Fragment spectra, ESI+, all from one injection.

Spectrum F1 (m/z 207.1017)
61.029 (40, C2H5O2+), 121.065 (42, C8H9O+ loss of C4H6O2), 133.065 (418, C9H9O+ loss of C3H6O2), 135.044 (999, C8H7O2+ loss of C4H8O), 136.048 (49), 143.086 (56, C11H11+ loss of CH2O2 + H2O), 145.065 (145, C10H9O+ loss of C2H6O2), 147.044 (50, C9H7O2+ loss of C3H8O), 147.080 (147, C10H11O+ loss of C2H4O2), 161.096 (414, C11H13O+ loss of CH2O2), 171.080 (147, C12H11O+ loss of 2 H2O), 189.091 (130, C12H13O2+ loss of H2O), 207.102 (81, C12H15O3+ (precursor))
What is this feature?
The ion is C12H15O3+. Retention time: 3.5 min.

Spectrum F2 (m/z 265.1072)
97.028 (47, C5H5O2+), 139.039 (77, C7H7O3+), 139.075 (67, C8H11O2+), 167.070 (80, C9H11O3+ loss of C5H6O2), 168.078 (999, C9H12O3+•), 169.081 (47), 203.107 (42, C13H15O2+ loss of CH2O3), 265.107 (697, C14H17O5+ (precursor))
What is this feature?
The ion is C14H17O5+. Class: Pyrans. Retention time: 3.5 min.

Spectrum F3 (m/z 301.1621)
163.073 (999, C6H7N6+), 165.088 (77, C6H9N6+), 177.088 (120), 195.099 (102, C7H11N6O+), 207.099 (51, C8H11N6O+ loss of C3H10O3), 225.110 (142, C8H13N6O2+ loss of C3H8O2), 239.125 (72, C9H15N6O2+ loss of C2H6O2), 261.074 (157)
What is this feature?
Likely formula C11H20N6O4 ([M+H]+, ion C11H21N6O4+). Retention time: 3.5 min.
Candidates, with the chance of each: COCNc1nc(N(CO)COC)nc(N(CO)COC)n1 as [M+H-H2O]+: 18%; COCNc1nc(NC(C)=O)nc(N(COC)COC)n1 as [M+H]+: 7%; COCN(CO)c1nc(NCO)nc(N(COC)COC)n1 as [M+H-H2O]+: 6%; COCNc1nc(N(C)COC)nc(N(C=O)COC)n1 as [M+H]+: 4%; other: 65%

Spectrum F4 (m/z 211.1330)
67.054 (99, C5H7+), 79.054 (71, C6H7+), 81.070 (43, C6H9+), 95.049 (999, C6H7O+), 96.052 (42), 97.065 (84, C6H9O+), 125.060 (104, C7H9O2+ loss of C5H10O), 143.070 (71, C7H11O3+ loss of C5H8), 175.112 (59, C12H15O+ loss of 2 H2O), 193.122 (120, C12H17O2+ loss of H2O), 211.132 (137, C12H19O3+ (precursor))
What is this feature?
The ion is C12H19O3+. Retention time: 3.5 min.

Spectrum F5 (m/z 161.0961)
67.054 (48, C5H7+ loss of C6H6O), 69.070 (19, C5H9+ loss of C6H4O), 79.054 (38, C6H7+ loss of C5H6O), 81.070 (74, C6H9+ loss of C5H4O), 91.054 (117, C7H7+ loss of C4H6O), 93.070 (61, C7H9+ loss of C4H4O), 95.086 (41, C7H11+ loss of C4H2O), 105.070 (203, C8H9+ loss of C3H4O), 106.073 (15), 107.049 (36, C7H7O+ loss of C4H6), 119.086 (173, C9H11+ loss of C2H2O), 121.065 (93, C8H9O+ loss of C3H4), 133.065 (210, C9H9O+ loss of C2H4), 133.101 (185, C10H13+ loss of CO), 134.068 (14), 134.105 (14), 146.073 (43, C10H10O+•), 161.096 (999, C11H13O+ (precursor))
Which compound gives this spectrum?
The ion is C11H13O+. Possibly an in-source product of F1. Retention time: 3.5 min.

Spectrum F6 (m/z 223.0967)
57.034 (48, C3H5O+), 75.044 (94, C3H7O2+), 107.049 (46, C7H7O+), 123.044 (46, C7H7O2+), 135.044 (264, C8H7O2+ loss of C4H8O2), 145.065 (163, C10H9O+ loss of C2H6O3), 147.044 (102, C9H7O2+ loss of C3H8O2), 149.060 (999, C9H9O2+ loss of C3H6O2), 150.063 (73), 159.080 (133, C11H11O+ loss of CH2O2 + H2O), 163.075 (68, C10H11O2+ loss of C2H4O2), 181.086 (185, C10H13O3+ loss of C2H2O), 183.102 (785), 187.075 (315, C12H11O2+ loss of 2 H2O), 205.086 (793, C12H13O3+ loss of H2O), 206.090 (53), 223.096 (124, C12H15O4+ (precursor))
Annotation?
The ion is C12H15O4+. Retention time: 3.6 min.

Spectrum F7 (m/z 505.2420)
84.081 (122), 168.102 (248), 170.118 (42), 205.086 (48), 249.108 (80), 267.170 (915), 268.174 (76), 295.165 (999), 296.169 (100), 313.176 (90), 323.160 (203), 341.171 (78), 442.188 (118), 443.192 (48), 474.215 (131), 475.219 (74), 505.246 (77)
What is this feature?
No annotation. Retention time: 3.6 min.

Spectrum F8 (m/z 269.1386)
111.080 (79, C7H11O+), 113.060 (149, C6H9O2+), 139.039 (54, C7H7O3+), 139.075 (108, C8H11O2+), 141.055 (104, C7H9O3+), 147.080 (106, C10H11O+), 165.091 (124, C10H13O2+), 167.070 (59, C9H11O3+), 179.107 (80, C11H15O2+ loss of C3H6O3), 181.086 (151, C10H13O3+ loss of C4H8O2), 192.078 (113, C11H12O3+•), 207.102 (213, C12H15O3+ loss of C2H6O2), 209.117 (384, C12H17O3+ loss of C2H4O2), 224.104 (195, C12H16O4+•), 225.112 (373, C12H17O4+ loss of C2H4O), 233.117 (58, C14H17O3+ loss of 2 H2O), 251.128 (234, C14H19O4+ loss of H2O), 269.138 (999, C14H21O5+ (precursor))
Annotation?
The ion is C14H21O5+. Possibly formed in the source. Retention time: 3.6 min.

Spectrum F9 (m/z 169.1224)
67.054 (72, C5H7+), 81.070 (126, C6H9+ loss of C4H8O2), 91.054 (116, C7H7+ loss of C3H10O2), 93.070 (84, C7H9+ loss of C3H8O2), 105.070 (145, C8H9+ loss of C2H8O2), 107.086 (268, C8H11+ loss of C2H6O2), 109.065 (45, C7H9O+ loss of C3H8O), 109.101 (502, C8H13+ loss of C2H4O2), 123.117 (93, C9H15+ loss of CH2O2), 133.101 (999, C10H13+ loss of 2 H2O), 134.105 (81), 141.010 (56), 151.112 (592, C10H15O+ loss of H2O), 152.115 (55), 169.122 (100, C10H17O2+ (precursor))
Identity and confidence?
The ion is C10H17O2+. Class: Lactones. Retention time: 3.6 min.

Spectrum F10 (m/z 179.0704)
56.965 (101), 81.070 (138, C6H9+ loss of C4H2O3), 91.054 (108, C7H7+ loss of C3H4O3), 95.049 (94, C6H7O+ loss of C4H4O2), 105.070 (252, C8H9+ loss of C2H2O3), 107.049 (88, C7H7O+ loss of C3H4O2), 119.049 (118, C8H7O+ loss of C2H4O2), 119.086 (114), 120.045 (175), 121.023 (118), 133.065 (808, C9H9O+ loss of CH2O2), 133.101 (100), 135.020 (148), 149.060 (671, C9H9O2+ loss of CH2O), 161.060 (999, C10H9O2+ loss of H2O), 161.096 (111), 161.133 (116), 179.071 (386, C10H11O3+ (precursor))
Annotation?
Likely formula C10H10O3 ([M+H]+, ion C10H11O3+). Retention time: 3.7 min.

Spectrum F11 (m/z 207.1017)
105.070 (40, C8H9+), 119.086 (59, C9H11+ loss of C3H4O3), 133.065 (351, C9H9O+ loss of C3H6O2), 135.044 (999, C8H7O2+ loss of C4H8O), 136.048 (58), 137.096 (41, C9H13O+ loss of C3H2O2), 145.065 (95, C10H9O+ loss of C2H6O2), 147.080 (223, C10H11O+ loss of C2H4O2), 161.096 (240, C11H13O+ loss of CH2O2), 165.091 (149, C10H13O2+ loss of C2H2O), 171.080 (115, C12H11O+ loss of 2 H2O), 175.075 (41, C11H11O2+ loss of CH4O), 189.091 (107, C12H13O2+ loss of H2O), 207.102 (260, C12H15O3+ (precursor))
Annotation?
The ion is C12H15O3+. Possibly an in-source product of F8. Retention time: 3.7 min.

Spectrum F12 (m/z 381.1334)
125.023 (416, C6H5O3+), 169.065 (346, C12H9O+), 181.065 (488, C13H9O+), 195.044 (920, C13H7O2+), 197.096 (580, C14H13O+), 207.081 (436, C15H11O+), 209.096 (459, C15H13O+), 219.081 (884, C16H11O+), 221.096 (606, C16H13O+), 235.075 (353, C16H11O2+), 237.091 (407, C16H13O2+), 247.076 (643, C17H11O2+), 249.091 (341, C17H13O2+), 265.086 (395, C17H13O3+), 275.071 (411, C18H11O3+), 279.065 (336, C17H11O4+), 289.123 (553, C20H17O2+ loss of C2H4O4), 293.081 (999, C18H13O4+ loss of C4H8O2)
Best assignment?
Ion formula probably C22H21O6+. Retention time: 3.7 min.

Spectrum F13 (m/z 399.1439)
99.044 (47, C5H7O2+), 109.028 (46, C6H5O2+), 121.028 (53, C7H5O2+), 145.065 (93, C10H9O+), 147.044 (71, C9H7O2+), 159.080 (77, C11H11O+), 161.060 (153, C10H9O2+), 187.075 (999, C12H11O2+), 188.079 (83), 203.070 (92, C12H11O3+), 205.086 (372, C12H13O3+), 225.091 (59, C15H13O2+)
What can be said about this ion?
Likely formula C22H22O7 ([M+H]+, ion C22H23O7+). Retention time: 3.7 min.

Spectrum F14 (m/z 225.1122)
85.065 (33, C5H9O+), 109.065 (29, C7H9O+), 113.060 (382, C6H9O2+), 123.080 (28, C8H11O+), 133.065 (24, C9H9O+ loss of C3H8O3), 135.044 (39, C8H7O2+ loss of C4H10O2), 137.060 (23, C8H9O2+ loss of C4H8O2), 137.096 (33, C9H13O+ loss of C3H4O3), 139.075 (113, C8H11O2+ loss of C4H6O2), 147.080 (33, C10H11O+ loss of C2H6O3), 151.075 (22, C9H11O2+ loss of C3H6O2), 152.083 (37), 165.091 (131, C10H13O2+ loss of C2H4O2), 167.070 (45, C9H11O3+ loss of C3H6O), 179.107 (68, C11H15O2+ loss of CH2O2), 183.102 (20, C10H15O3+ loss of C2H2O), 207.102 (92, C12H15O3+ loss of H2O), 225.112 (999, C12H17O4+ (precursor))
Which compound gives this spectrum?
The ion is C12H17O4+. Retention time: 3.7 min.

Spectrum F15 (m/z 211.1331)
57.034 (134, C3H5O+), 57.070 (51, C4H9+), 93.070 (128, C7H9+), 95.049 (76, C6H7O+), 107.086 (232, C8H11+), 109.065 (74, C7H9O+), 111.080 (196, C7H11O+), 125.096 (190, C8H13O+ loss of C4H6O2), 149.096 (66, C10H13O+ loss of C2H6O2), 167.107 (999, C10H15O2+ loss of C2H4O), 168.110 (62), 193.122 (41, C12H17O2+ loss of H2O)
What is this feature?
The ion is C12H19O3+. Retention time: 3.7 min.

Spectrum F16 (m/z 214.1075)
56.965 (42), 57.034 (53, C3H5O+), 57.070 (96, C4H9+), 69.070 (82, C5H9+), 81.070 (62, C6H9+), 83.049 (106, C5H7O+), 85.065 (66, C5H9O+), 86.096 (77, C5H12N+), 101.060 (460, C5H9O2+), 102.063 (43), 150.044 (66), 159.049 (83), 172.097 (999, C8H14NO3+ loss of C2H2O), 173.060 (47), 173.100 (48), 195.138 (48), 205.086 (61), 214.107 (212, C10H16NO4+ (precursor))
Which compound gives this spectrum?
The ion is C10H16NO4+. Retention time: 3.8 min.

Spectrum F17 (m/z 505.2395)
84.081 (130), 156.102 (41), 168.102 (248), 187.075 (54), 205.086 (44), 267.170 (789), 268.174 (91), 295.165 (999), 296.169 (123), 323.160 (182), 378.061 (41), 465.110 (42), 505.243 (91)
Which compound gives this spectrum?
No confident match or formula. Retention time: 3.8 min.

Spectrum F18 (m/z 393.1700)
145.065 (247, C10H9O+), 147.044 (329, C9H7O2+), 147.080 (199, C10H11O+), 149.023 (128, C8H5O3+), 149.060 (121, C9H9O2+), 159.080 (210, C11H11O+), 161.060 (238, C10H9O2+), 163.075 (144, C10H11O2+), 173.096 (143, C12H13O+), 187.075 (999, C12H11O2+), 189.091 (550, C12H13O2+), 201.091 (463, C13H13O2+), 219.102 (517, C13H15O3+), 301.122 (122, C21H17O2+ loss of C3H8O3), 303.102 (415, C20H15O3+ loss of C4H10O2), 305.117 (698, C20H17O3+ loss of C4H8O2), 357.148 (349, C24H21O3+ loss of 2 H2O), 375.160 (135, C24H23O4+ loss of H2O)
Which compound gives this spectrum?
Ion formula probably C24H25O5+. Retention time: 3.8 min.

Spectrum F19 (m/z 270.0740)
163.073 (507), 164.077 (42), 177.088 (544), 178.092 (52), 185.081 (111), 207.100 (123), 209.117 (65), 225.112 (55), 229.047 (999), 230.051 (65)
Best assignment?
No confident match or formula. Retention time: 3.8 min.

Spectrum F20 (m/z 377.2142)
163.073 (424, C6H7N6+), 177.088 (978, C7H9N6+), 178.092 (47), 207.099 (999, C8H11N6O+), 208.102 (64), 239.125 (144), 253.141 (59), 269.136 (217), 283.151 (300, C11H19N6O3+ loss of C3H10O3)
Identity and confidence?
C14H28N6O6, [M+H]+, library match (level 2). SMILES COCN(CO)c1nc(N(COC)COC)nc(N(COC)COC)n1. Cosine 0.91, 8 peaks. Retention time: 3.8 min.

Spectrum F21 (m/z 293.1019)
201.091 (43, C13H13O2+ loss of C2H4O4), 229.086 (194, C14H13O3+ loss of CH2O2 + H2O), 257.081 (999, C15H13O4+ loss of 2 H2O), 258.084 (85), 275.092 (182, C15H15O5+ loss of H2O)
Annotation?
C15H16O6, seen as [M+H]+. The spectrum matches Altenuene, COc1cc(O)c2c(c1)C1=CC(O)C(O)CC1(C)OC2=O (MSI level 2). Compound class: Benzopyrans. Retention time: 3.9 min.

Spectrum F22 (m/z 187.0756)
131.086 (165, C10H11+ loss of C2O2), 141.070 (72, C11H9+ loss of CH2O2), 144.057 (270, C10H8O+•), 145.065 (999, C10H9O+ loss of C2H2O), 146.068 (76), 159.080 (656, C11H11O+ loss of CO), 160.084 (50), 169.064 (50, C12H9O+ loss of H2O), 169.076 (42), 187.075 (911, C12H11O2+ (precursor))
What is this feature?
The ion is C12H11O2+. Retention time: 3.9 min.

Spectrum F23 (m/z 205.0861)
107.049 (44, C7H7O+ loss of C5H6O2), 119.049 (33, C8H7O+ loss of C4H6O2), 131.086 (90, C10H11+ loss of C2H2O3), 133.065 (30, C9H9O+ loss of C3H4O2), 135.044 (83, C8H7O2+ loss of C4H6O), 141.070 (33, C11H9+ loss of CH2O2 + H2O), 144.057 (77, C10H8O+•), 145.065 (387, C10H9O+ loss of C2H4O2), 146.068 (24), 147.044 (148, C9H7O2+ loss of C3H6O), 159.080 (281, C11H11O+ loss of CH2O2), 161.060 (63, C10H9O2+ loss of C2H4O), 163.075 (129, C10H11O2+ loss of C2H2O), 169.065 (51, C12H9O+ loss of 2 H2O), 187.075 (555, C12H11O2+ loss of H2O), 188.079 (42), 205.086 (999, C12H13O3+ (precursor))
What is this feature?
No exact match. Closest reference: 8-hydroxy-3-(4-oxopentyl)-3,4-dihydroisochromen-1-one, CC(=O)CCCC1Cc2cccc(O)c2C(=O)O1 ([M+H-H2O]+ 231.1016), shifted by -26.0157 (-C2H2). Ion formula C12H13O3+. Treat the relationship as a lead only. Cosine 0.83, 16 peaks. Retention time: 3.9 min.

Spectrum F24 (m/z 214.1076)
57.070 (97, C4H9+), 69.070 (59, C5H9+), 81.070 (116, C6H9+), 85.065 (72, C5H9O+), 86.096 (73, C5H12N+), 95.086 (64, C7H11+), 135.117 (48), 159.049 (51), 161.132 (98), 172.097 (999, C8H14NO3+ loss of C2H2O), 173.100 (48), 179.143 (68), 214.107 (215, C10H16NO4+ (precursor))
Best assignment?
Likely formula C10H15NO4 ([M+H]+, ion C10H16NO4+). Retention time: 4.0 min.

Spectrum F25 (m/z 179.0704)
56.965 (94), 81.070 (103, C6H9+ loss of C4H2O3), 91.054 (71, C7H7+ loss of C3H4O3), 95.049 (67, C6H7O+ loss of C4H4O2), 105.070 (152, C8H9+ loss of C2H2O3), 109.065 (61, C7H9O+ loss of C3H2O2), 119.049 (97, C8H7O+ loss of C2H4O2), 119.086 (63), 120.044 (151), 121.065 (89, C8H9O+ loss of C2H2O2), 133.065 (563, C9H9O+ loss of CH2O2), 137.060 (60, C8H9O2+ loss of C2H2O), 149.060 (999, C9H9O2+ loss of CH2O), 150.063 (73), 161.060 (207, C10H9O2+ loss of H2O), 161.096 (72), 161.133 (99), 179.071 (249, C10H11O3+ (precursor))
Which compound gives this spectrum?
The ion is C10H11O3+. Retention time: 4.0 min.

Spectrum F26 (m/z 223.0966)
95.049 (70, C6H7O+), 111.044 (279, C6H7O2+), 135.044 (80, C8H7O2+ loss of C4H8O2), 145.065 (71, C10H9O+ loss of C2H6O3), 149.060 (150, C9H9O2+ loss of C3H6O2), 153.091 (38, C9H13O2+ loss of C3H2O2), 163.075 (56, C10H11O2+ loss of C2H4O2), 181.086 (919, C10H13O3+ loss of C2H2O), 182.089 (48), 187.075 (49, C12H11O2+ loss of 2 H2O), 205.086 (176, C12H13O3+ loss of H2O), 223.096 (999, C12H15O4+ (precursor))
What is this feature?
The ion is C12H15O4+. Retention time: 4.0 min.

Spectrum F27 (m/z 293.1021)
95.050 (88), 95.087 (49), 101.061 (45), 111.080 (48), 149.060 (102), 198.078 (59), 201.091 (71, C13H13O2+ loss of C2H4O4), 213.091 (57, C14H13O2+ loss of CH4O4), 229.086 (232, C14H13O3+ loss of CH2O2 + H2O), 231.102 (57, C14H15O3+ loss of CH2O3), 232.133 (67), 239.070 (58, C15H11O3+ loss of 3 H2O), 244.097 (55), 257.081 (999, C15H13O4+ loss of 2 H2O), 258.085 (94), 262.108 (44), 275.092 (336, C15H15O5+ loss of H2O), 275.200 (104)
What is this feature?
Formula C15H16O6, ion [M+H]+. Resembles Altenuene (COc1cc(O)c2c(c1)C1=CC(O)C(O)CC1(C)OC2=O) but not peak for peak; possibly an isomer. Class: Organoheterocyclic compounds / Benzopyrans. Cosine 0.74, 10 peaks. Retention time: 4.0 min.

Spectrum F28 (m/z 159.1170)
67.054 (63, C5H7+ loss of C7H8), 79.054 (28, C6H7+ loss of C6H8), 81.070 (38, C6H9+ loss of C6H6), 91.054 (50, C7H7+ loss of C5H8), 93.070 (18, C7H9+ loss of C5H6), 105.070 (144, C8H9+ loss of C4H6), 117.070 (253, C9H9+ loss of C3H6), 118.073 (14), 130.078 (14), 131.086 (338, C10H11+ loss of C2H4), 132.089 (23), 144.093 (46, C11H12+•), 157.101 (15), 159.117 (999, C12H15+ (precursor))
Annotation?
The ion is C12H15+. Retention time: 4.1 min.

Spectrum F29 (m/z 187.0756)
57.070 (42), 102.055 (33), 102.091 (35), 131.086 (125, C10H11+ loss of C2O2), 141.070 (59, C11H9+ loss of CH2O2), 144.057 (130, C10H8O+•), 145.065 (415, C10H9O+ loss of C2H2O), 146.069 (30), 159.080 (558, C11H11O+ loss of CO), 160.084 (44), 169.064 (45, C12H9O+ loss of H2O), 187.075 (999, C12H11O2+ (precursor))
Which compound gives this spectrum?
The ion is C12H11O2+. Retention time: 4.1 min.

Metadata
Species: Alternaria
Acquired on: Q Exactive
Study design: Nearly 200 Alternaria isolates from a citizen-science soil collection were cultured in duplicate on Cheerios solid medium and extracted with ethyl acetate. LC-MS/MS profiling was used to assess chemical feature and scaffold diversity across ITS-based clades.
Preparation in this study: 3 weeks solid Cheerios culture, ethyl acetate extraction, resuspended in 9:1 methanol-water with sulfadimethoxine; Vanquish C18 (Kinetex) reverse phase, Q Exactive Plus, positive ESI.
Sample metadata: method: C18 reverse phase, positive ESI, Q Exactive; extract: ethyl acetate; time: 3 weeks; material: fungal culture extract
Title: Chemical and Genetic Fungal Diversity
MassIVE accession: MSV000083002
